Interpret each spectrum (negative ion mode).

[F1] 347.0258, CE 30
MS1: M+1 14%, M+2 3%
add_peak(57.0332, 10) <C3H5O->
add_peak(71.0126, 24) <C3H3O2->
add_peak(73.0284, 6) <C3H5O2->
add_peak(83.0125, 7) <C4H3O2->
add_peak(85.0283, 8) <C4H5O2->
add_peak(99.0076, 54) <C4H3O3->
add_peak(111.0075, 18) <C5H3O3->
add_peak(112.9869, 67) <C4HO4->
add_peak(115.0028, 6) <C4H3O4->
add_peak(129.0184, 17) <C5H5O4->
add_peak(142.9977, 100) <C5H3O5->
add_peak(145.0136, 6) <C5H5O5->
add_peak(173.0085, 53) <C6H5O6->
ID: Ion formula C12H11O12-; adduct and structure open. Confidence 0.99. Retention 280 s.

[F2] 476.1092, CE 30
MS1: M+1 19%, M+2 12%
add_peak(74.9897, 25) <C2H3OS->
add_peak(79.9561, 13)
add_peak(85.0284, 2) <C4H5O2->
add_peak(95.9511, 38)
add_peak(96.9589, 100) <HO4S- hydrogen sulfate>
add_peak(234.0990, 2) <C10H20NOS2->
add_peak(259.0132, 3)
add_peak(274.9912, 2)
add_peak(476.1093, 44) <precursor>
ID: C16H31NO9S3, seen as [M-H]-. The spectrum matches (Methylsulfanyl)octyl glucosinolate, CSCCCCCCCCC(=NOS(=O)(=O)O)SC1OC(CO)C(O)C(O)C1O (MSI level 2). Class: Organic oxygen compounds > Organooxygen compounds. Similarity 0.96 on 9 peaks. Retention 287 s.

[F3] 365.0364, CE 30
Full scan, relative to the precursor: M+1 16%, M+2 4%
add_peak(57.0333, 13) <C3H5O->
add_peak(71.0126, 17) <C3H3O2->
add_peak(73.0282, 3)
add_peak(83.0127, 4) <C4H3O2->
add_peak(85.0284, 4) <C4H5O2->
add_peak(99.0075, 52) <C4H3O3->
add_peak(111.0074, 17) <C5H3O3->
add_peak(112.9869, 61) <C4HO4->
add_peak(129.0182, 21) <C5H5O4->
add_peak(142.9976, 80) <C5H3O5->
add_peak(145.0136, 8) <C5H5O5->
add_peak(173.0085, 100) <C6H5O6->
add_peak(173.0449, 8) <C7H9O5->
add_peak(218.2594, 3)
ID: Ion formula C12H13O13-; adduct and structure open. Another ion of the same compound would help confirm this. Confidence 0.97. Retention 282 s.

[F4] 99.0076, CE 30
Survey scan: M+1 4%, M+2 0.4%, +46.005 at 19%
add_peak(71.0126, 100) <C3H3O2- (CO lost)>
add_peak(99.0077, 10) <precursor>
ID: C4H3O3-; most likely C4H4O3 as [M-H]-. No structure assigned. Confidence 0.98. Retention 285 s.
Candidates for C4H4O3 [M-H]-, with the chance of each: 2-(hydroxymethylidene)propanedial, O=CC(C=O)=CO: 11% | O=CC=C(O)C=O (in silico): 6% | something else: 83%

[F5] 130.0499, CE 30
add_peak(58.0367, 6)
add_peak(68.0209, 8)
add_peak(88.0392, 100) <C3H6NO2- (C2H2O lost)>
add_peak(99.9247, 4)
add_peak(130.0496, 4) <precursor>
ID: Ion formula C5H8NO3-; adduct and structure open. Likely class: Carboxylic acids and derivatives. Confidence 1.00. Retention 285 s.

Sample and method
Organism: Arabidopsis thaliana
Mass spectrometer: Thermo Q Exactive HF hybrid Orbitrap
Sample: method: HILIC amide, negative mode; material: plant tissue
Project: Arabidopsis Nit1 knockout metabolomics
